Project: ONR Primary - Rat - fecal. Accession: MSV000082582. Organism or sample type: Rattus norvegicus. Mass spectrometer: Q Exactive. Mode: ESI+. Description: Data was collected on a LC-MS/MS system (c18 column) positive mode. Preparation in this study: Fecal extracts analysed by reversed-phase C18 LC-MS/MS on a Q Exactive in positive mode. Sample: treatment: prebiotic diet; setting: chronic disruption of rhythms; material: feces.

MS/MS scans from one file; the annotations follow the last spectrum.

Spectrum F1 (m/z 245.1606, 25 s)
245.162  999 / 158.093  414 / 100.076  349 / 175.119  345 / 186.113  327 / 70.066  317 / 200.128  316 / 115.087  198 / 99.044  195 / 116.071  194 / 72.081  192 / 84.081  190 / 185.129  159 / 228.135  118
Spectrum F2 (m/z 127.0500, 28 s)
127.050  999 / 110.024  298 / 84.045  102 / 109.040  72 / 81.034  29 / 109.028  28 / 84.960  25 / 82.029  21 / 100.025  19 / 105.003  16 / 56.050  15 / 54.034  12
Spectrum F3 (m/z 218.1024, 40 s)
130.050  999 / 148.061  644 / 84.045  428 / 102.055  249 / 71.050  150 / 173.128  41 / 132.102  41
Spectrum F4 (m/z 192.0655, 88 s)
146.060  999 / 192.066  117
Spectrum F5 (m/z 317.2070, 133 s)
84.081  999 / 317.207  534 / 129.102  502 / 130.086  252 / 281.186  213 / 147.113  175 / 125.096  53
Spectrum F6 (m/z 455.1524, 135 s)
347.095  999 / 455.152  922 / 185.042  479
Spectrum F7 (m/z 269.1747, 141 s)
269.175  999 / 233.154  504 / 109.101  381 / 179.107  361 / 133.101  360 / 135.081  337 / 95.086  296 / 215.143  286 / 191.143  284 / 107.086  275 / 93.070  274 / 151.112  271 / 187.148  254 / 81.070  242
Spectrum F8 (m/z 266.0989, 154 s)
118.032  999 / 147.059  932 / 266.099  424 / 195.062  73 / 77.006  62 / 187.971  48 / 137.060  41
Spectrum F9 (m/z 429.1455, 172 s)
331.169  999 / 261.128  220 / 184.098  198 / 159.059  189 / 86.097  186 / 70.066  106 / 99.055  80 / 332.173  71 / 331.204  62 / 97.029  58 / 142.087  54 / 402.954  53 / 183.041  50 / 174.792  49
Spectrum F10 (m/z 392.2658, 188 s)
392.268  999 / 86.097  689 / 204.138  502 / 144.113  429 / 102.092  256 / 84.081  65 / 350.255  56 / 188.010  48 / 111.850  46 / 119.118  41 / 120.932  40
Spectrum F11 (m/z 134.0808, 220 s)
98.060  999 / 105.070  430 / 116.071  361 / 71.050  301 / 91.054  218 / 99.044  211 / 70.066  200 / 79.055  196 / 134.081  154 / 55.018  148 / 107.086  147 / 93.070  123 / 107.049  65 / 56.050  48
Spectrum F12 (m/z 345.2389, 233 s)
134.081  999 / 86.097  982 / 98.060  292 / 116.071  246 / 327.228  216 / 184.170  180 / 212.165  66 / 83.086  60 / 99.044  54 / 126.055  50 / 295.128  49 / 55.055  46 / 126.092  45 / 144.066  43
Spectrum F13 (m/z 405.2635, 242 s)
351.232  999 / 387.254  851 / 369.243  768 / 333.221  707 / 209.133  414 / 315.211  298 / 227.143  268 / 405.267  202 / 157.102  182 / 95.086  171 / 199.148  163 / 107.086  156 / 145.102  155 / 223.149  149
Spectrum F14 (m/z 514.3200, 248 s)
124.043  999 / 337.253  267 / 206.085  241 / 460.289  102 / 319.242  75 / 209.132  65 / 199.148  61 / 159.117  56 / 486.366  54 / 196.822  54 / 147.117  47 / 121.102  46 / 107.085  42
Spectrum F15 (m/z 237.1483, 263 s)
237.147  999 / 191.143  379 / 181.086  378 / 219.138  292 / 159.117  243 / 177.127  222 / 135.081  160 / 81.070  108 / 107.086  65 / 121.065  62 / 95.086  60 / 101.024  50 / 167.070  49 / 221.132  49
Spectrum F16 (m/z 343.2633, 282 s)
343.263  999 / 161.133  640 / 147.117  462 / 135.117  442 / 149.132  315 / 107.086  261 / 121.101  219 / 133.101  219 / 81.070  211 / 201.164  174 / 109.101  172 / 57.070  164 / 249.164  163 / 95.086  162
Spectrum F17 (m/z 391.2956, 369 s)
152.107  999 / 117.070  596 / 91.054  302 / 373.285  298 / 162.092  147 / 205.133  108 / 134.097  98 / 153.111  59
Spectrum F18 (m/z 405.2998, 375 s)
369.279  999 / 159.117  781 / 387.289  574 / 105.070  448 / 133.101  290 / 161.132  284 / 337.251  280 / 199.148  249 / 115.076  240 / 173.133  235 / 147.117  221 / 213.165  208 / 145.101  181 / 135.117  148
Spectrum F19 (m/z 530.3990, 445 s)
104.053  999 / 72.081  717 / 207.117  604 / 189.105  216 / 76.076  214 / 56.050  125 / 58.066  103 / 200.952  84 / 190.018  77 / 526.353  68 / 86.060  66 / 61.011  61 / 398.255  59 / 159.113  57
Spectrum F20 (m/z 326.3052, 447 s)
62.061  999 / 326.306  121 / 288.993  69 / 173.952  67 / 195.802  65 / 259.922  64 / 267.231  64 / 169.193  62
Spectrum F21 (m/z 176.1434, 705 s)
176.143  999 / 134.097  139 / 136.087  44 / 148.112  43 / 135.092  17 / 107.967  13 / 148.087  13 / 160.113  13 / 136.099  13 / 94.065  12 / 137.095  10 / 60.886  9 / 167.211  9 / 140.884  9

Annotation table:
F1 (245.1606): C10H20N4O3, [M+H]+: C4:0 N-Acyl Arginine or an isomer (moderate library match). NC(N)=NCCCC(NC(=O)CCC)C(=O)O.
Peaks:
- 245.162 = C10H21N4O3+ (precursor)
- 228.135 = C10H18N3O3+ loss of NH3
- 186.113 = C9H16NO3+ loss of CH5N3
- 185.129 = C9H17N2O2+ loss of CH4N2O
- 175.119 = C6H15N4O2+ loss of C4H6O
- 158.093 = C6H12N3O2+ loss of C4H9NO
- 116.071 = C5H10NO2+ loss of C5H11N3O
- 115.087 = C5H11N2O+ loss of C5H10N2O2
- 100.076 = C5H10NO+ loss of C5H11N3O2
- 72.081 = C4H10N+ loss of C6H11N3O3
- 70.066 = C4H8N+ loss of C6H13N3O3
F2 (127.0500): Thymine, C5H6N2O2, [M+H]+, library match (level 2). SMILES Cc1cnc(O)nc1O. Class: Diazines.
Peaks:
- 127.050 = C5H7N2O2+ (precursor)
- 110.024 = C5H4NO2+ loss of NH3
- 109.040 = C5H5N2O+ loss of H2O
- 84.045 = C4H6NO+ loss of HNCO
- 82.029 = C4H4NO+ loss of CH3NO
- 56.050 = C3H6N+ loss of C2HNO2
- 54.034 = C3H4N+ loss of C2H3NO2
F3 (218.1024): C9H16NO5+; most likely C9H15NO5 as [M+H]+. No structure assigned. Class: Carboxylic acids and derivatives.
Peaks:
- 148.061 = C5H10NO4+ loss of C4H6O
- 132.102 = C6H14NO2+ loss of C3H2O3
- 130.050 = C5H8NO3+ loss of C4H8O2
- 102.055 = C4H8NO2+ loss of C5H8O3
- 84.045 = C4H6NO+ loss of C5H10O4
- 71.050 = C4H7O+ loss of C5H9NO4
Ranked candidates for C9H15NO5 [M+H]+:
- 2-(butanoylamino)pentanedioic acid, CCCC(=O)NC(CCC(=O)O)C(=O)O (0.44)
- other (0.56)
F4 (192.0655): C10H10NO3+; most likely C10H9NO3 as [M+H]+. No structure assigned.
Peaks:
- 192.066 = C10H10NO3+ (precursor)
- 146.060 = C9H8NO+ loss of CH2O2
Ranked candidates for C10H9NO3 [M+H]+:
- (2-oxo-2,3-dihydro-1H-indol-3-yl)acetic acid, O=C(O)CC1C(O)=Nc2ccccc21 (0.22)
- 3-oxo-2,4-dihydro-1H-quinoline-2-carboxylic acid, O=C(O)C1Nc2ccccc2CC1=O (0.06)
- 2-oxo-1,2,3,4-tetrahydroquinoline-4-carboxylic acid, O=C(O)C1CC(O)=Nc2ccccc21 (0.03)
- 5-hydroxyindole-3-acetic acid, O=C(O)Cc1c[nH]c2ccc(O)cc12 (0.03)
- other (0.66)
F5 (317.2070): C15H29N2O5+; most likely C15H28N2O5 as [M+H]+. No structure assigned. Class: Carboxylic acids and derivatives.
Peaks:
- 317.207 = C15H29N2O5+ (precursor)
- 281.186 = C15H25N2O3+ loss of 2 H2O
- 147.113 = C6H15N2O2+ loss of C9H14O3
- 130.086 = C6H12NO2+ loss of C9H17NO3
- 129.102 = C6H13N2O+ loss of C9H16O4
- 125.096 = C8H13O+ loss of C7H16N2O4
- 84.081 = C5H10N+
Ranked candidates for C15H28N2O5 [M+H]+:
- 9-[[(1S)-5-amino-1-carboxypentyl]amino]-9-oxononanoic acid, NCCCCC(NC(=O)CCCCCCCC(=O)O)C(=O)O (in silico) (0.17)
- 9-[[(5S)-5-amino-5-carboxypentyl]amino]-9-oxononanoic acid, NC(CCCCNC(=O)CCCCCCCC(=O)O)C(=O)O (0.11)
- other (0.72)
F6 (455.1524): C19H28NaO11+; most likely C19H28O11 as [M+Na]+. No structure assigned.
Peaks:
- 455.152 = C19H28NaO11+ (precursor)
- 347.095 = C12H20NaO10+ loss of C7H8O
- 185.042 = C6H10NaO5+
Ranked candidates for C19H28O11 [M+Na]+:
- Cc1ccc(OC2OC(CO)C(O)C(O)C2OC2OC(CO)C(O)C(O)C2O)cc1 (in silico) (0.11)
- OCC1OC(OC2C(CO)OC(OCc3ccccc3)C(O)C2O)C(O)C(O)C1O (0.05)
- other (0.84)
F7 (269.1747): C15H25O4+; most likely C15H24O4 as [M+H]+. No structure assigned.
Peaks:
- 269.175 = C15H25O4+ (precursor)
- 233.154 = C15H21O2+ loss of 2 H2O
- 215.143 = C15H19O+ loss of 3 H2O
- 191.143 = C13H19O+ loss of C2H6O3
- 187.148 = C14H19+ loss of CH6O4
- 179.107 = C11H15O2+ loss of C4H10O2
- 151.112 = C10H15O+ loss of C5H10O3
- 135.081 = C9H11O+ loss of C6H14O3
- 133.101 = C10H13+ loss of C5H12O4
- 109.101 = C8H13+ loss of C7H12O4
- 107.086 = C8H11+ loss of C7H14O4
- 95.086 = C7H11+ loss of C8H14O4
- 93.070 = C7H9+ loss of C8H16O4
- 81.070 = C6H9+ loss of C9H16O4
Ranked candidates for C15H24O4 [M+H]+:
- Deoxydihydro-artemisinin, CC1CCC2C(C)C(O)OC3OC4(C)CCC1C32O4 (0.10)
- CC1CCC2C(C)COC3OC4(C)CCC1C32OO4 (0.03)
- other (0.87)
F8 (266.0989): C9H20N3O2S2+; most likely C9H19N3O2S2 as [M+H]+. No structure assigned. Class: Carboxylic acids and derivatives.
Peaks:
- 266.099 = C9H20N3O2S2+ (precursor)
- 195.062 = C6H15N2OS2+ loss of C3H5NO
- 147.059 = C5H11N2OS+ loss of C4H9NOS
- 137.060 = C8H9O2+ loss of CH11N3S2
- 118.032 = C4H8NOS+ loss of C5H12N2OS
- 77.006 = C2H5OS+ loss of C7H15N3OS
Ranked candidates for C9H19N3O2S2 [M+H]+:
- CC(=O)NCCSSCCNC(=O)CCN (in silico) (0.21)
- other (0.79)
F9 (429.1455): C15H30N2O8PS+; most likely C15H29N2O8PS as [M+H]+. No structure assigned. Class: Carboxylic acids and derivatives.
Peaks:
- 331.169 = C15H27N2O4S+ loss of H3PO4
- 261.128 = C11H21N2O3S+ loss of C4H9O5P
- 184.098 = C9H14NO3+
- 183.041 = C5H12O5P+
- 159.059 = C6H11N2OS+
- 142.087 = C7H12NO2+
- 99.055 = C4H7N2O+
- 97.029 = C5H5O2+
- 86.097 = C5H12N+
- 70.066 = C4H8N+
Ranked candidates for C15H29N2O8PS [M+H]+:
- butanoyl-4'-phosphopantetheine, CCCC(=O)SCCNC(=O)CCNC(=O)C(O)C(C)(C)COP(=O)(O)O (0.48)
- other (0.52)
F10 (392.2658): C20H34N5O3+; most likely C20H33N5O3 as [M+H]+. No structure assigned. Class: Carboxylic acids and derivatives.
Peaks:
- 392.268 = C20H34N5O3+ (precursor)
- 350.255 = C18H32N5O2+ loss of C2H2O
- 204.138 = C13H18NO+ loss of C7H16N4O2
- 144.113 = C6H14N3O+
- 119.118 = C5H15N2O+
- 102.092 = C5H12NO+
- 86.097 = C5H12N+
- 84.081 = C5H10N+
F11 (134.0808): C5H12NO3+; most likely C5H11NO3 as [M+H]+. No structure assigned. Class: Carboxylic acids and derivatives.
Peaks:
- 134.081 = C5H12NO3+ (precursor)
- 116.071 = C5H10NO2+ loss of H2O
- 99.044 = C5H7O2+ loss of H2O + NH3
- 98.060 = C5H8NO+ loss of 2 H2O
- 71.050 = C4H7O+ loss of CH5NO2
- 70.066 = C4H8N+ loss of CH2O2 + H2O
- 56.050 = C3H6N+ loss of C2H6O3
- 55.018 = C3H3O+ loss of C2H9NO2
Ranked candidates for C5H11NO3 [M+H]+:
- 5-amino-4-hydroxypentanoic acid, NCC(O)CCC(=O)O (0.09)
- 4-amino-5-hydroxypentanoic acid, NC(CO)CCC(=O)O (0.05)
- other (0.86)
F12 (345.2389): C17H33N2O5+ fits the precursor and fragments; [M+H]+ of C17H32N2O5. Structure not assigned.
Peaks:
- 327.228 = C17H31N2O4+ loss of H2O
- 212.165 = C12H22NO2+ loss of C5H11NO3
- 184.170 = C11H22NO+ loss of C6H11NO4
- 144.066 = C6H10NO3+
- 134.081 = C5H12NO3+
- 126.092 = C7H12NO+
- 126.055 = C6H8NO2+
- 116.071 = C5H10NO2+
- 99.044 = C5H7O2+
- 98.060 = C5H8NO+
- 86.097 = C5H12N+
- 83.086 = C6H11+
- 55.055 = C4H7+
F13 (405.2635): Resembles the [M+H]+ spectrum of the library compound (CC(CCC(=O)O)C1CCC2C3C(=O)C(O)C4CC(O)CCC4(C)C3CCC12C, m/z 407.2792); the precursor differs by -H2. That gives C24H36O5 ([M+H]+). The formula is firmer than the structure.
Peaks:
- 405.267 = C24H37O5+ (precursor)
- 387.254 = C24H35O4+ loss of H2O
- 369.243 = C24H33O3+ loss of 2 H2O
- 351.232 = C24H31O2+ loss of 3 H2O
- 333.221 = C24H29O+ loss of H8O4
- 315.211 = C24H27+ loss of H10O5
- 227.143 = C16H19O+ loss of C8H18O4
- 209.133 = C16H17+ loss of C8H20O5
- 199.148 = C15H19+
- 157.102 = C12H13+
- 145.102 = C11H13+
- 107.086 = C8H11+
- 95.086 = C7H11+
F14 (514.3200): C27H48NO6S+; most likely C27H47NO6S as [M+H]+. No structure assigned. Class: Steroids and steroid derivatives.
Peaks:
- 460.289 = C27H42NO3S+ loss of 3 H2O
- 337.253 = C24H33O+ loss of C3H15NO5S
- 319.242 = C24H31+ loss of C3H17NO6S
- 209.132 = C16H17+
- 206.085 = C8H16NO3S+
- 199.148 = C15H19+
- 159.117 = C12H15+
- 147.117 = C11H15+
- 124.043 = C3H10NO2S+
- 121.102 = C9H13+
- 107.085 = C8H11+
Ranked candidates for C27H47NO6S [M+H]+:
- CC(CCC(=O)NCCS(C)(=O)=O)C1CCC2C3C(O)CC4CC(O)CCC4(C)C3CC(O)C12C (0.16)
- CC(CCC(=O)NCCS(C)(=O)=O)C1CCC2C3C(O)C(O)C4CC(O)CCC4(C)C3CCC12C (in silico) (0.04)
- other (0.80)
F15 (237.1483): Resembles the [M+H-H2O]+ spectrum of 5-(6-Methyl-6-hydroxyheptyl)furan-2(5H)-one (CC(C)(O)CCCCCC1C=CC(=O)O1, m/z 195.1380); the precursor differs by +C2H2O. Ion formula C14H21O3+. The link is tentative.
Peaks:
- 237.147 = C14H21O3+ (precursor)
- 219.138 = C14H19O2+ loss of H2O
- 191.143 = C13H19O+ loss of CH2O2
- 181.086 = C10H13O3+ loss of C4H8
- 177.127 = C12H17O+ loss of C2H4O2
- 167.070 = C9H11O3+ loss of C5H10
- 159.117 = C12H15+ loss of C2H6O3
- 135.081 = C9H11O+ loss of C5H10O2
- 121.065 = C8H9O+ loss of C6H12O2
- 107.086 = C8H11+ loss of C6H10O3
- 95.086 = C7H11+ loss of C7H10O3
- 81.070 = C6H9+ loss of C8H12O3
F16 (343.2633): Ion formula C23H35O2+; adduct and structure open. Class: Steroids and steroid derivatives.
Peaks:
- 343.263 = C23H35O2+ (precursor)
- 201.164 = C15H21+ loss of C8H14O2
- 161.133 = C12H17+ loss of C11H18O2
- 149.132 = C11H17+ loss of C12H18O2
- 147.117 = C11H15+ loss of C12H20O2
- 135.117 = C10H15+
- 133.101 = C10H13+
- 121.101 = C9H13+
- 109.101 = C8H13+
- 107.086 = C8H11+
- 95.086 = C7H11+
- 81.070 = C6H9+
- 57.070 = C4H9+
F17 (391.2956): C23H39N2O3+; most likely C23H38N2O3 as [M+H]+. No structure assigned. Class: Carboxylic acids and derivatives.
Peaks:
- 373.285 = C23H37N2O2+ loss of H2O
- 205.133 = C12H17N2O+ loss of C11H22O2
- 162.092 = C10H12NO+
- 152.107 = C9H14NO+
- 134.097 = C9H12N+
- 117.070 = C9H9+
- 91.054 = C7H7+
Ranked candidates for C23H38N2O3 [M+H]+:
- CCCCCCCCCCC(=O)NC(C)C(=O)NC(CO)Cc1ccccc1 (in silico) (0.16)
- other (0.84)
F18 (405.2998): [M+H]+ of C25H40O4; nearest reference COC(=O)CCC(C)C1CCC2C3CC(=O)C4CC(O)CCC4(C)C3CCC12C, or a close isomer. Class: Lipids and lipid-like molecules > Steroids and steroid derivatives.
Peaks:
- 387.289 = C25H39O3+ loss of H2O
- 369.279 = C25H37O2+ loss of 2 H2O
- 213.165 = C16H21+ loss of C9H20O4
- 199.148 = C15H19+
- 173.133 = C13H17+
- 161.132 = C12H17+
- 159.117 = C12H15+
- 147.117 = C11H15+
- 145.101 = C11H13+
- 135.117 = C10H15+
- 133.101 = C10H13+
- 115.076 = C6H11O2+
- 105.070 = C8H9+
F19 (530.3990): C28H56N3O4S+; most likely C28H55N3O4S as [M+H]+. No structure assigned. Class: Carboxylic acids and derivatives.
Peaks:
- 190.018 = C6H8NO4S+
- 189.105 = C8H17N2OS+
- 159.113 = C7H15N2O2+
- 104.053 = C4H10NS+
- 86.060 = C4H8NO+
- 76.076 = C3H10NO+
- 72.081 = C4H10N+
- 61.011 = C2H5S+
- 58.066 = C3H8N+
- 56.050 = C3H6N+
F20 (326.3052): Fragments are those of a N-acylethanolamine. Mass fits NAE 18:1, C20H39NO2, as [M+H]+.
Peaks:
- 326.306 = C20H40NO2+ (precursor)
- 267.231 = C17H31O2+ loss of C3H9N
- 62.061 = C2H8NO+
F21 (176.1434): Ion formula C12H18N+; adduct and structure open.
Peaks:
- 176.143 = C12H18N+ (precursor)
- 160.113 = C11H14N+ loss of CH4
- 148.112 = C10H14N+ loss of C2H4
- 134.097 = C9H12N+ loss of C3H6
- 94.065 = C6H8N+ loss of C6H10
